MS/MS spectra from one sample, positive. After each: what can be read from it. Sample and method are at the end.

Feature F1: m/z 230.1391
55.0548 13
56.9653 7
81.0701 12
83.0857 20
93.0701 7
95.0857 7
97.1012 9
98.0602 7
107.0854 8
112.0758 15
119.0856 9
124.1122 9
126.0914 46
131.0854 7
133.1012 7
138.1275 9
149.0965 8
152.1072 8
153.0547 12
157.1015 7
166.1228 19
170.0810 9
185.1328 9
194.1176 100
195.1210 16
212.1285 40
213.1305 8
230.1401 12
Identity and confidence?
Ion C11H20NO4+, likely [M+H]+ of C11H19NO4; structure open. (p = 0.84). Elutes at 147 s.
Peak formulas, by exact mass: 230.1401 C11H20NO4+ precursor; 212.1285 C11H18NO3+; 194.1176 C11H16NO2+; 170.0810 C8H12NO3+; 166.1228 C10H16NO+; 153.0547 C8H9O3+; 152.1072 C9H14NO+; 149.0965 C10H13O+; 138.1275 C9H16N+; 133.1012 C10H13+; 131.0854 C10H11+; 126.0914 C7H12NO+; 124.1122 C8H14N+; 119.0856 C9H11+; 112.0758 C6H10NO+; 107.0854 C8H11+; 98.0602 C5H8NO+; 97.1012 C7H13+; 95.0857 C7H11+; 93.0701 C7H9+; 83.0857 C6H11+; 81.0701 C6H9+; 55.0548 C4H7+

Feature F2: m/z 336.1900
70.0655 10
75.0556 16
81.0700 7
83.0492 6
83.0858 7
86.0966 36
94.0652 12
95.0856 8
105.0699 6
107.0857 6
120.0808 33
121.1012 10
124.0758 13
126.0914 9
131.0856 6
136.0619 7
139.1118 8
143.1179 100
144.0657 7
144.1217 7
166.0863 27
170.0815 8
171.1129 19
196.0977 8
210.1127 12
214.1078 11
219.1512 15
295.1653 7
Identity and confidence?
Ion C17H26N3O4+, likely [M+H]+ of C17H25N3O4; structure open. (p = 0.93). Elutes at 147 s.
Chance of each structure for C17H25N3O4 [M+H]+: Gly-Ile-Phe, CCC(C)C(NC(=O)CN)C(=O)NC(Cc1ccccc1)C(=O)O, p=0.49; Gly-Leu-Phe, CC(C)CC(NC(=O)CN)C(=O)NC(Cc1ccccc1)C(=O)O, p=0.25; not listed, p=0.26
Peak formulas, by exact mass: 295.1653 C15H23N2O4+; 214.1078 C10H16NO4+; 210.1127 C11H16NO3+; 196.0977 C10H14NO3+; 171.1129 C8H15N2O2+; 170.0815 C8H12NO3+; 166.0863 C9H12NO2+; 144.0657 C6H10NO3+; 143.1179 C7H15N2O+; 139.1118 C9H15O+; 131.0856 C10H11+; 126.0914 C7H12NO+; 124.0758 C7H10NO+; 121.1012 C9H13+; 120.0808 C8H10N+; 107.0857 C8H11+; 105.0699 C8H9+; 95.0856 C7H11+; 94.0652 C6H8N+; 86.0966 C5H12N+; 83.0858 C6H11+; 83.0492 C5H7O+; 81.0700 C6H9+; 75.0556 C2H7N2O+; 70.0655 C4H8N+

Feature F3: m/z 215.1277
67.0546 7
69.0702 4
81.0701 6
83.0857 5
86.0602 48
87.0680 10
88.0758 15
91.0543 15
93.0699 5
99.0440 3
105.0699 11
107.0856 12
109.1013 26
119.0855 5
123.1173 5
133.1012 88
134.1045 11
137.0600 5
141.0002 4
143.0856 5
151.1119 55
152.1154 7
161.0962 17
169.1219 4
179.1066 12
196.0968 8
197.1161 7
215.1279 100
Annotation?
Ion C11H19O4+, likely [M+H]+ of C11H18O4; structure open. (p = 0.98). Elutes at 149 s.
Peak formulas, by exact mass: 215.1279 C11H19O4+ precursor; 197.1161 C11H17O3+; 179.1066 C11H15O2+; 169.1219 C10H17O2+; 161.0962 C11H13O+; 151.1119 C10H15O+; 143.0856 C11H11+; 137.0600 C8H9O2+; 133.1012 C10H13+; 123.1173 C9H15+; 119.0855 C9H11+; 109.1013 C8H13+; 107.0856 C8H11+; 105.0699 C8H9+; 93.0699 C7H9+; 91.0543 C7H7+; 83.0857 C6H11+; 81.0701 C6H9+; 69.0702 C5H9+; 67.0546 C5H7+

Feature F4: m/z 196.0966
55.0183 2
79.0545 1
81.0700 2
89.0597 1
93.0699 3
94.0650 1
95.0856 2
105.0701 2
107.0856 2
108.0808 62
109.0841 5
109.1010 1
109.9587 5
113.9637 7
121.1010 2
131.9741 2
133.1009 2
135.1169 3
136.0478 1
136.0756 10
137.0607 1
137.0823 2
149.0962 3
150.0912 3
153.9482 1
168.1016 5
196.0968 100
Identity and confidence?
Ion C10H14NO3+, likely [M+H]+ of C10H13NO3; structure open. (p = 0.95). Elutes at 157 s.
Peak formulas, by exact mass: 196.0968 C10H14NO3+ precursor; 168.1016 C9H14NO2+; 150.0912 C9H12NO+; 136.0756 C8H10NO+; 108.0808 C7H10N+; 93.0699 C7H9+

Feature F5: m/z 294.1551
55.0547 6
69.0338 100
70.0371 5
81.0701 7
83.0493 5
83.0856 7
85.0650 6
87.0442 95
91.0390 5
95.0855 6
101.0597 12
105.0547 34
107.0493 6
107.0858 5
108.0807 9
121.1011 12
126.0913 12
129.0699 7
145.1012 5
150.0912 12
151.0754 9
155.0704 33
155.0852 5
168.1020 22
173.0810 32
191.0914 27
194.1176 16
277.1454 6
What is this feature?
Ion formula C12H24NO7+; adduct and structure open. (p = 1.00). Elutes at 158 s.
Peak formulas, by exact mass: 194.1176 C11H16NO2+; 191.0914 C8H15O5+; 173.0810 C8H13O4+; 168.1020 C9H14NO2+; 155.0704 C8H11O3+; 151.0754 C9H11O2+; 150.0912 C9H12NO+; 145.1012 C11H13+; 129.0699 C10H9+; 121.1011 C9H13+; 107.0858 C8H11+; 107.0493 C7H7O+; 105.0547 C4H9O3+; 101.0597 C5H9O2+; 95.0855 C7H11+; 91.0390 C3H7O3+; 87.0442 C4H7O2+; 85.0650 C5H9O+; 83.0856 C6H11+; 83.0493 C5H7O+; 81.0701 C6H9+; 69.0338 C4H5O+; 55.0547 C4H7+

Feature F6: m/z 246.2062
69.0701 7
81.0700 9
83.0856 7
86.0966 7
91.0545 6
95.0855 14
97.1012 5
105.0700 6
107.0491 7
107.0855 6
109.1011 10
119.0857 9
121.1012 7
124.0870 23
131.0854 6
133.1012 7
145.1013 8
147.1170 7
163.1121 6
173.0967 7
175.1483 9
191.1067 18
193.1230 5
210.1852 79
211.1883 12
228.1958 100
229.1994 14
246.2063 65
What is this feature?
Ion C13H28NO3+, likely [M+H]+ of C13H27NO3; structure open. (p = 0.89). Elutes at 162 s.
Peak formulas, by exact mass: 246.2063 C13H28NO3+ precursor; 228.1958 C13H26NO2+; 210.1852 C13H24NO+; 175.1483 C13H19+; 147.1170 C11H15+; 133.1012 C10H13+; 131.0854 C10H11+; 121.1012 C9H13+; 119.0857 C9H11+; 109.1011 C8H13+; 107.0855 C8H11+; 107.0491 C7H7O+; 105.0700 C8H9+; 97.1012 C7H13+; 95.0855 C7H11+; 91.0545 C7H7+; 86.0966 C5H12N+; 83.0856 C6H11+; 81.0700 C6H9+; 69.0701 C5H9+

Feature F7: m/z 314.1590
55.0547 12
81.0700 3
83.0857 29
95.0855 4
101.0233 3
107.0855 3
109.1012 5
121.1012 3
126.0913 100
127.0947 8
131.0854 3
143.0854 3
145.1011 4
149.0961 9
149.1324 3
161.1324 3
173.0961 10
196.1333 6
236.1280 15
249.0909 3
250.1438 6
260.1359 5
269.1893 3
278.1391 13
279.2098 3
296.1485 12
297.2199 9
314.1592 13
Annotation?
Ion formula C15H24NO6+; adduct and structure open. (p = 0.97). Elutes at 168 s.
Peak formulas, by exact mass: 314.1592 C15H24NO6+ precursor; 296.1485 C15H22NO5+; 278.1391 C15H20NO4+; 250.1438 C14H20NO3+; 236.1280 C13H18NO3+; 196.1333 C11H18NO2+; 173.0961 C12H13O+; 149.0961 C10H13O+; 126.0913 C7H12NO+; 109.1012 C8H13+; 83.0857 C6H11+; 55.0547 C4H7+

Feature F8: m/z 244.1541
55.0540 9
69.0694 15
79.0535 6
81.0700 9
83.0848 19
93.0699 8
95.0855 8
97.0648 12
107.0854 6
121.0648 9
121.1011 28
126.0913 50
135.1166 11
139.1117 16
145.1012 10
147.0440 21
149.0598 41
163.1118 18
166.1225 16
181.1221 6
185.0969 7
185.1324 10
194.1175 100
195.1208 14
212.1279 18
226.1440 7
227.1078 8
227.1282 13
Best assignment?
Ion formula C12H22NO4+; adduct and structure open. (p = 0.99). Elutes at 170 s.
Peak formulas, by exact mass: 227.1282 C12H19O4+; 226.1440 C12H20NO3+; 212.1279 C11H18NO3+; 194.1175 C11H16NO2+; 181.1221 C11H17O2+; 166.1225 C10H16NO+; 163.1118 C11H15O+; 149.0598 C9H9O2+; 145.1012 C11H13+; 139.1117 C9H15O+; 135.1166 C10H15+; 126.0913 C7H12NO+; 121.1011 C9H13+; 121.0648 C8H9O+; 107.0854 C8H11+; 97.0648 C6H9O+; 95.0855 C7H11+; 93.0699 C7H9+; 83.0848 C6H11+; 81.0700 C6H9+; 79.0535 C6H7+; 69.0694 C5H9+; 55.0540 C4H7+

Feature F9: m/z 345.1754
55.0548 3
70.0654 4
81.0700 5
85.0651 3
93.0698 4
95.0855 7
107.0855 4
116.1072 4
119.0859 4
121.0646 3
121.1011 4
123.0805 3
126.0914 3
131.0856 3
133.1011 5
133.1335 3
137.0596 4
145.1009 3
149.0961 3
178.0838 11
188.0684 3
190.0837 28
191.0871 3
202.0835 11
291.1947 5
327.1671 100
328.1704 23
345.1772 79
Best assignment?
The ion is best explained as C20H23F2N2O+. Elutes at 172 s.
Peak formulas, by exact mass: 345.1772 C20H23F2N2O+ precursor; 327.1671 C20H21F2N2+; 133.1011 C10H13+; 116.1072 C6H14NO+; 107.0855 C8H11+; 95.0855 C7H11+; 81.0700 C6H9+

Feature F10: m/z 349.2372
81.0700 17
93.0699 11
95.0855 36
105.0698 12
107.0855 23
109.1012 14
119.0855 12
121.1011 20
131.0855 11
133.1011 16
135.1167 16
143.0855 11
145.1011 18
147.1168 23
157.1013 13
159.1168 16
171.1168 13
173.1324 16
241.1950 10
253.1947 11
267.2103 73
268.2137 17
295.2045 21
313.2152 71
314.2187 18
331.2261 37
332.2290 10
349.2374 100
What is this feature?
Level 3: related to the [M+H-H2O]+ ion of aphidicolin, CC1(CO)C(O)CCC2(C)C1CCC1CC3CC12CCC3(O)CO, with +CO (+27.9949 Da). That gives C21H33O4+. The scaffold is a hypothesis. Elutes at 173 s.
Peak formulas, by exact mass: 349.2374 C21H33O4+ precursor; 331.2261 C21H31O3+; 313.2152 C21H29O2+; 295.2045 C21H27O+; 267.2103 C20H27+; 173.1324 C13H17+; 171.1168 C13H15+; 159.1168 C12H15+; 157.1013 C12H13+; 147.1168 C11H15+; 145.1011 C11H13+; 143.0855 C11H11+; 135.1167 C10H15+; 133.1011 C10H13+; 131.0855 C10H11+; 121.1011 C9H13+; 119.0855 C9H11+; 109.1012 C8H13+; 107.0855 C8H11+; 105.0698 C8H9+; 95.0855 C7H11+; 93.0699 C7H9+; 81.0700 C6H9+

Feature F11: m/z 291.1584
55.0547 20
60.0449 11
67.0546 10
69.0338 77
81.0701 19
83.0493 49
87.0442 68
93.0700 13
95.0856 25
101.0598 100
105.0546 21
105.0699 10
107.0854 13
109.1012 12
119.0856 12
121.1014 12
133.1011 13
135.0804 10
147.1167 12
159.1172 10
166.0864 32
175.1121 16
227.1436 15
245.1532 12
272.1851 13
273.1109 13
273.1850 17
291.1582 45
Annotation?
Ion formula C17H23O4+; adduct and structure open. (p = 0.99). Elutes at 179 s.
Peak formulas, by exact mass: 291.1582 C17H23O4+ precursor; 245.1532 C16H21O2+; 227.1436 C16H19O+; 175.1121 C12H15O+; 159.1172 C12H15+; 147.1167 C11H15+; 135.0804 C9H11O+; 133.1011 C10H13+; 121.1014 C9H13+; 119.0856 C9H11+; 109.1012 C8H13+; 107.0854 C8H11+; 105.0699 C8H9+; 105.0546 C4H9O3+; 101.0598 C5H9O2+; 95.0856 C7H11+; 93.0700 C7H9+; 87.0442 C4H7O2+; 83.0493 C5H7O+; 81.0701 C6H9+; 69.0338 C4H5O+; 67.0546 C5H7+; 55.0547 C4H7+

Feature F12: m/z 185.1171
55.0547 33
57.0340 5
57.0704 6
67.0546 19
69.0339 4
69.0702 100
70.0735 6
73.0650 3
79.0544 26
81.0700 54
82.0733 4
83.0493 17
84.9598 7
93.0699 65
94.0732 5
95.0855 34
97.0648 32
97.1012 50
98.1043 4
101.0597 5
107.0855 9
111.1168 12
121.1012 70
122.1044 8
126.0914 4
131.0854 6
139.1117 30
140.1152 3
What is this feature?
Ion C10H17O3+, likely [M+H]+ of C10H16O3; structure open. (p = 0.80). Elutes at 190 s.
Chance of each structure: Sebacic acid, O=C(O)CCCCCCCCC(=O)O as [M+H-H2O]+, p=0.18; oxacycloundecane-2,11-dione, O=C1CCCCCCCCC(=O)O1 as [M+H]+, p=0.03; not listed, p=0.79
Peak formulas, by exact mass: 139.1117 C9H15O+; 131.0854 C10H11+; 121.1012 C9H13+; 111.1168 C8H15+; 107.0855 C8H11+; 101.0597 C5H9O2+; 97.1012 C7H13+; 97.0648 C6H9O+; 95.0855 C7H11+; 93.0699 C7H9+; 83.0493 C5H7O+; 81.0700 C6H9+; 79.0544 C6H7+; 69.0702 C5H9+; 69.0339 C4H5O+; 67.0546 C5H7+; 57.0704 C4H9+; 57.0340 C3H5O+; 55.0547 C4H7+

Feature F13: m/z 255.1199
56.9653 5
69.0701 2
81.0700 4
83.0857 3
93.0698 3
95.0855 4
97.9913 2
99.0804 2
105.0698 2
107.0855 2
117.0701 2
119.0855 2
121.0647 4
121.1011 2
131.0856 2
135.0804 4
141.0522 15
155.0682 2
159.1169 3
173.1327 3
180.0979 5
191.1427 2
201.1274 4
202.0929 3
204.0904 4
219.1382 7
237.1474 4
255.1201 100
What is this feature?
Ion C11H20NaO5+, likely [M+Na]+ of C11H20O5; structure open. (p = 0.97). Elutes at 191 s.
Peak formulas, by exact mass: 255.1201 C11H20NaO5+ precursor; 155.0682 C6H12NaO3+; 141.0522 C5H10NaO3+; 135.0804 C9H11O+; 131.0856 C10H11+; 121.1011 C9H13+; 121.0647 C8H9O+; 119.0855 C9H11+; 117.0701 C9H9+; 107.0855 C8H11+; 105.0698 C8H9+; 99.0804 C6H11O+; 95.0855 C7H11+; 93.0698 C7H9+; 83.0857 C6H11+; 81.0700 C6H9+; 69.0701 C5H9+

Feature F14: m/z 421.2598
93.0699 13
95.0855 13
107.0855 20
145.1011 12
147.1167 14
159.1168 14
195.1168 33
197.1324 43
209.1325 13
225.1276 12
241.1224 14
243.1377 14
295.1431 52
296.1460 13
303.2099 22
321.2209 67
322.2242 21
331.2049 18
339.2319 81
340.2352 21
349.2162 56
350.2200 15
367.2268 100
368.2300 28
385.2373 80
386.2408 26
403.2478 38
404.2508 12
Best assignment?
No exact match. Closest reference: 3a-7,12-diketo-cholanic-acid, CC(CCC(=O)O)C1CCC2C3C(=O)CC4CC(O)CCC4(C)C3CC(=O)C12C ([M+H]+ 405.2636), shifted by +15.9949 (+O). Likely C24H36O6, observed as [M+H]+. The link is tentative. Elutes at 193 s.
Peak formulas, by exact mass: 321.2209 C23H29O+; 243.1377 C16H19O2+; 225.1276 C16H17O+; 209.1325 C16H17+; 197.1324 C15H17+; 195.1168 C15H15+; 159.1168 C12H15+; 147.1167 C11H15+; 145.1011 C11H13+; 107.0855 C8H11+; 95.0855 C7H11+; 93.0699 C7H9+

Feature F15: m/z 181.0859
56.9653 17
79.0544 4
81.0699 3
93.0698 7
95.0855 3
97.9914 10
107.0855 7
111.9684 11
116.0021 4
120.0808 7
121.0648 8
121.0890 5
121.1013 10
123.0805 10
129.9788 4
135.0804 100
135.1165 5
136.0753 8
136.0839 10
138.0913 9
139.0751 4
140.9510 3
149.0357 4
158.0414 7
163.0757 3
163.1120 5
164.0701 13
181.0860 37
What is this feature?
Ion C10H13O3+, likely [M+H]+ of C10H12O3; structure open. (p = 0.91). Elutes at 193 s.
Peak formulas, by exact mass: 181.0860 C10H13O3+ precursor; 135.0804 C9H11O+; 123.0805 C8H11O+; 121.0648 C8H9O+; 107.0855 C8H11+; 93.0698 C7H9+; 79.0544 C6H7+

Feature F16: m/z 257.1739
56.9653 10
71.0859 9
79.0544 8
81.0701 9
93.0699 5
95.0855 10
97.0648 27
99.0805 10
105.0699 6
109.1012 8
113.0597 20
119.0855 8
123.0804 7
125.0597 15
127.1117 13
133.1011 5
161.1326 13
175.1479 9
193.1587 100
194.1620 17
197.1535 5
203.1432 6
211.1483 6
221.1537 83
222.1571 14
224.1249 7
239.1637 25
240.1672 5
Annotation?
Ion formula C14H25O4+; adduct and structure open. (p = 1.00). Elutes at 194 s.
Peak formulas, by exact mass: 239.1637 C14H23O3+; 221.1537 C14H21O2+; 203.1432 C14H19O+; 197.1535 C12H21O2+; 193.1587 C13H21O+; 175.1479 C13H19+; 161.1326 C12H17+; 133.1011 C10H13+; 127.1117 C8H15O+; 125.0597 C7H9O2+; 123.0804 C8H11O+; 119.0855 C9H11+; 113.0597 C6H9O2+; 109.1012 C8H13+; 105.0699 C8H9+; 99.0805 C6H11O+; 97.0648 C6H9O+; 95.0855 C7H11+; 93.0699 C7H9+; 81.0701 C6H9+; 79.0544 C6H7+; 71.0859 C5H11+

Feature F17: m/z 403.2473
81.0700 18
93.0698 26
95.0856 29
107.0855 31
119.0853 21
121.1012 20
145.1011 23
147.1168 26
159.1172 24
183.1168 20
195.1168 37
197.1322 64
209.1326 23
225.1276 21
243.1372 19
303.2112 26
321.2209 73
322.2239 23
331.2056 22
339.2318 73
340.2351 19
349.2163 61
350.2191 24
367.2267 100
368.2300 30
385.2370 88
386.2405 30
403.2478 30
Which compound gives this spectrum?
Level 3: C24H34O5 | [M+H]+ | Dehydrocholic acid or isomer | CC(CCC(=O)O)C1CCC2C3C(=O)CC4CC(=O)CCC4(C)C3CC(=O)C12C Possibly an in-source product of F14. Elutes at 195 s.
Peak formulas, by exact mass: 403.2478 C24H35O5+ precursor; 385.2370 C24H33O4+; 367.2267 C24H31O3+; 349.2163 C24H29O2+; 339.2318 C23H31O2+; 321.2209 C23H29O+; 303.2112 C23H27+; 209.1326 C16H17+; 197.1322 C15H17+; 195.1168 C15H15+; 183.1168 C14H15+; 159.1172 C12H15+; 147.1168 C11H15+; 145.1011 C11H13+; 119.0853 C9H11+; 107.0855 C8H11+; 95.0856 C7H11+; 93.0698 C7H9+; 81.0700 C6H9+

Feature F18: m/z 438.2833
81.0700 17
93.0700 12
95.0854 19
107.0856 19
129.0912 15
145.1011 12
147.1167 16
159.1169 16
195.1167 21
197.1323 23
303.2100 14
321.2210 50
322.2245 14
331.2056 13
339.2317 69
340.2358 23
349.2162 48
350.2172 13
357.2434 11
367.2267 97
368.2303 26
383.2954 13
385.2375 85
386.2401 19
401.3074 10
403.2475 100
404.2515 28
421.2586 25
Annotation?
Ion formula C24H40NO6+; adduct and structure open. (p = 1.00). Elutes at 195 s.
Peak formulas, by exact mass: 421.2586 C24H37O6+; 403.2475 C24H35O5+; 385.2375 C24H33O4+; 367.2267 C24H31O3+; 357.2434 C23H33O3+; 349.2162 C24H29O2+; 339.2317 C23H31O2+; 321.2210 C23H29O+; 303.2100 C23H27+; 197.1323 C15H17+; 195.1167 C15H15+; 159.1169 C12H15+; 147.1167 C11H15+; 145.1011 C11H13+; 129.0912 C7H13O2+; 107.0856 C8H11+; 95.0854 C7H11+; 93.0700 C7H9+; 81.0700 C6H9+

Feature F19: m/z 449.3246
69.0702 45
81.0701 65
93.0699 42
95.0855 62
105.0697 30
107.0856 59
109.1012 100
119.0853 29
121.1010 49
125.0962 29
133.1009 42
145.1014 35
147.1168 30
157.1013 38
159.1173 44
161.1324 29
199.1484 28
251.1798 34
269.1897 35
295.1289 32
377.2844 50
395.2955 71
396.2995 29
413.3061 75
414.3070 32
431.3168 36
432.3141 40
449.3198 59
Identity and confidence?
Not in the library, but it fragments like a known compound (CC(C(O)CCC(C)(C)O)C1CCC2(O)C3=C(CCC12C)C1(C)CC(O)C(O)CC1C(=O)C3) offset by -15.9949 = -O. Formula C27H44O5, [M+H]+. The formula is firmer than the structure. Elutes at 196 s.
Peak formulas, by exact mass: 431.3168 C27H43O4+; 413.3061 C27H41O3+; 395.2955 C27H39O2+; 377.2844 C27H37O+; 199.1484 C15H19+; 161.1324 C12H17+; 159.1173 C12H15+; 157.1013 C12H13+; 147.1168 C11H15+; 145.1014 C11H13+; 133.1009 C10H13+; 121.1010 C9H13+; 119.0853 C9H11+; 109.1012 C8H13+; 107.0856 C8H11+; 105.0697 C8H9+; 95.0855 C7H11+; 93.0699 C7H9+; 81.0701 C6H9+

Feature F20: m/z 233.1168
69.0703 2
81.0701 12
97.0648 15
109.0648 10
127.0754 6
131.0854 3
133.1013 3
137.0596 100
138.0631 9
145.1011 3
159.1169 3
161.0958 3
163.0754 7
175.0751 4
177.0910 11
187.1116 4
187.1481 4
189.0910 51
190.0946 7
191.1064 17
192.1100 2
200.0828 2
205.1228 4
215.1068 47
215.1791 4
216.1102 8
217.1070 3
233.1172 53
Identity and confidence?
Ion formula C14H17O3+; adduct and structure open. (p = 1.00). Elutes at 200 s.
Peak formulas, by exact mass: 233.1172 C14H17O3+ precursor; 215.1068 C14H15O2+; 191.1064 C12H15O2+; 189.0910 C12H13O2+; 187.1116 C13H15O+; 177.0910 C11H13O2+; 163.0754 C10H11O2+; 137.0596 C8H9O2+; 127.0754 C7H11O2+; 109.0648 C7H9O+; 97.0648 C6H9O+; 81.0701 C6H9+

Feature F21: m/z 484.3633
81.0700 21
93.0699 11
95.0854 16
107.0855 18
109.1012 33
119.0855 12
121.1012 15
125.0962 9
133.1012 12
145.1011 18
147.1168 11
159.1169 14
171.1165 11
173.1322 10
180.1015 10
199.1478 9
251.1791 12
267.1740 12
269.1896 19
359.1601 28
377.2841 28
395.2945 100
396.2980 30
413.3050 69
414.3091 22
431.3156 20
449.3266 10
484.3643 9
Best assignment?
Ion C27H50NO6+, likely [M+NH4]+ of C27H46O6; structure open. (p = 0.96). Elutes at 203 s.
Peak formulas, by exact mass: 484.3643 C27H50NO6+ precursor; 449.3266 C27H45O5+; 431.3156 C27H43O4+; 413.3050 C27H41O3+; 395.2945 C27H39O2+; 251.1791 C19H23+; 199.1478 C15H19+; 180.1015 C10H14NO2+; 173.1322 C13H17+; 171.1165 C13H15+; 159.1169 C12H15+; 147.1168 C11H15+; 145.1011 C11H13+; 133.1012 C10H13+; 125.0962 C8H13O+; 121.1012 C9H13+; 119.0855 C9H11+; 109.1012 C8H13+; 107.0855 C8H11+; 95.0854 C7H11+; 93.0699 C7H9+; 81.0700 C6H9+

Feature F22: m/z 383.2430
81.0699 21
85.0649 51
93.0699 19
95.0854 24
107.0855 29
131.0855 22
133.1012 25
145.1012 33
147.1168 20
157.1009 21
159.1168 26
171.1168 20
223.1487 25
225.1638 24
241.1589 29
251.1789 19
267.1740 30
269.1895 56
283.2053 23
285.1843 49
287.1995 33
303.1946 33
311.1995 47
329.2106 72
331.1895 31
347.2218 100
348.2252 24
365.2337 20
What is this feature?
Ion formula C21H35O6+; adduct and structure open. (p = 0.99). Elutes at 208 s.
Peak formulas, by exact mass: 365.2337 C21H33O5+; 347.2218 C21H31O4+; 331.1895 C20H27O4+; 329.2106 C21H29O3+; 311.1995 C21H27O2+; 303.1946 C19H27O3+; 287.1995 C19H27O2+; 285.1843 C19H25O2+; 283.2053 C20H27O+; 269.1895 C19H25O+; 267.1740 C19H23O+; 251.1789 C19H23+; 171.1168 C13H15+; 159.1168 C12H15+; 157.1009 C12H13+; 147.1168 C11H15+; 145.1012 C11H13+; 133.1012 C10H13+; 131.0855 C10H11+; 107.0855 C8H11+; 95.0854 C7H11+; 93.0699 C7H9+; 85.0649 C5H9O+; 81.0699 C6H9+

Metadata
Organism or sample type: Rattus norvegicus
Acquired on: Q Exactive
Sample metadata: material: feces
Data set: ONR RatStudy
Accession: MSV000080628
